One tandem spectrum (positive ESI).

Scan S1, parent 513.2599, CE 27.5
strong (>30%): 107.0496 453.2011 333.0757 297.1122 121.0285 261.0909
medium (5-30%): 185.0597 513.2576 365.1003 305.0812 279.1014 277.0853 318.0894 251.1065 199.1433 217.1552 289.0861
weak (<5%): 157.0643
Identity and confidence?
No annotation.

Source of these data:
Organism listed for the study: Selaginella moellendorffii
MS platform: Q Exactive
Data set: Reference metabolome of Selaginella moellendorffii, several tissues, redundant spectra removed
